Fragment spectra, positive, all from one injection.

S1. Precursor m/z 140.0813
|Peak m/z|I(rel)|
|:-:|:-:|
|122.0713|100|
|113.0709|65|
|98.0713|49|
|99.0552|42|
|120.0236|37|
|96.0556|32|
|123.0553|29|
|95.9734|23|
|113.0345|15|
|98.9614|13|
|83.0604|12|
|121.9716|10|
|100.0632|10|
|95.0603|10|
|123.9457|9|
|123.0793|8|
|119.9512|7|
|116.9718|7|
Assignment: Composition C6H10N3O+; not identified further. RT 3.6 min.
Peak assignments: 123.0553: C6H7N2O+ | 122.0713: C6H8N3+ | 113.0709: C5H9N2O+ | 99.0552: C4H7N2O+ | 98.0713: C4H8N3+ | 96.0556: C4H6N3+ | 95.0603: C5H7N2+ | 83.0604: C4H7N2+

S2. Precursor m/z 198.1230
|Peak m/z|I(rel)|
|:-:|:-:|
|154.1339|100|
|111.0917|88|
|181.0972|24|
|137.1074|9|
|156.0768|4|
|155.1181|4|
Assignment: Composition C9H16N3O2+; not identified further. RT 7.2 min.
Peak assignments: 181.0972: C9H13N2O2+ | 156.0768: C6H10N3O2+ | 155.1181: C8H15N2O+ | 154.1339: C8H16N3+ | 137.1074: C8H13N2+ | 111.0917: C6H11N2+

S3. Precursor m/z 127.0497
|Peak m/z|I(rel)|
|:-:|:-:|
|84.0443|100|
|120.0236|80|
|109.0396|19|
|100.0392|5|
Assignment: Ion C5H7N2O2+, likely [M+H]+ of C5H6N2O2; structure open. RT 10.7 min.
Peak assignments: 109.0396: C5H5N2O+ | 100.0392: C4H6NO2+ | 84.0443: C4H6NO+
Ranked candidates for C5H6N2O2 [M+H]+: 0.21 Thymine, Cc1cnc(O)nc1O | 0.09 6-methyl-1H-pyrimidine-2,4-dione, Cc1cc(=O)[nH]c(=O)[nH]1 | 0.70 not listed

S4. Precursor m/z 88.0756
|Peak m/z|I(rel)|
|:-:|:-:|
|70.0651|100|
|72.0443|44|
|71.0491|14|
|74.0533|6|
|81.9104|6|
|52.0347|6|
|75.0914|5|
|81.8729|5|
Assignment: Ion C4H10NO+, likely [M+H]+ of C4H9NO; structure open. RT 11.4 min.
Peak assignments: 72.0443: C3H6NO+ | 71.0491: C4H7O+ | 70.0651: C4H8N+

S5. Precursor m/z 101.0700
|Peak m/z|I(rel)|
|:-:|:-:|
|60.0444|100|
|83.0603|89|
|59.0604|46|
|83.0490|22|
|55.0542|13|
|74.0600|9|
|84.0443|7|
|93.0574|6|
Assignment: Tentative composition C4H9N2O+. RT 2.5 min.
Peak assignments: 84.0443: C4H6NO+ | 83.0603: C4H7N2+ | 74.0600: C3H8NO+ | 60.0444: C2H6NO+ | 59.0604: C2H7N2+

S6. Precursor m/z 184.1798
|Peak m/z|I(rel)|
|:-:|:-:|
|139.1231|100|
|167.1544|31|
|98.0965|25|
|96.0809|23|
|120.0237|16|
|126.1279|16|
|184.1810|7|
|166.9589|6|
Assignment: Ion C10H22N3+, likely [M+H]+ of C10H21N3; structure open. RT 11.1 min.
Peak assignments: 184.1810: C10H22N3+ (precursor) | 167.1544: C10H19N2+ | 139.1231: C8H15N2+ | 126.1279: C8H16N+ | 98.0965: C6H12N+ | 96.0809: C6H10N+

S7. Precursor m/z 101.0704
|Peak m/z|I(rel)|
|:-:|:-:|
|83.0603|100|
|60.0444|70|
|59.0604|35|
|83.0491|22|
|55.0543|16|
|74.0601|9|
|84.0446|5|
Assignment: Tentative composition C4H9N2O+. RT 3.2 min.
Peak assignments: 84.0446: C4H6NO+ | 83.0603: C4H7N2+ | 74.0601: C3H8NO+ | 60.0444: C2H6NO+ | 59.0604: C2H7N2+

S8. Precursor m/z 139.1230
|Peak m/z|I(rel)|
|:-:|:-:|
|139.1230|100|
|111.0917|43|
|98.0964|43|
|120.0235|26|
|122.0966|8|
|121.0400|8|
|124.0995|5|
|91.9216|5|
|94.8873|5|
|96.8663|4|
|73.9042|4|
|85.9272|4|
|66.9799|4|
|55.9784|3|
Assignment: Composition C8H15N2+; not identified further. RT 13.1 min.
Peak assignments: 139.1230: C8H15N2+ (precursor) | 122.0966: C8H12N+ | 111.0917: C6H11N2+ | 98.0964: C6H12N+

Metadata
Source given for the study: environmental samples
Mass spectrometer: LTQ Orbitrap Velos Pro
Study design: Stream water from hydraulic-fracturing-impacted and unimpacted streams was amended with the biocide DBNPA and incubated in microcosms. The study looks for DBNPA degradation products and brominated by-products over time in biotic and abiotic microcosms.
Sample metadata: treatment: DBNPA biocide; health: hydraulic fracturing impacted; time: day 28; material: stream water; microcosm type: biotic; setting: Alex Branch stream
Dataset: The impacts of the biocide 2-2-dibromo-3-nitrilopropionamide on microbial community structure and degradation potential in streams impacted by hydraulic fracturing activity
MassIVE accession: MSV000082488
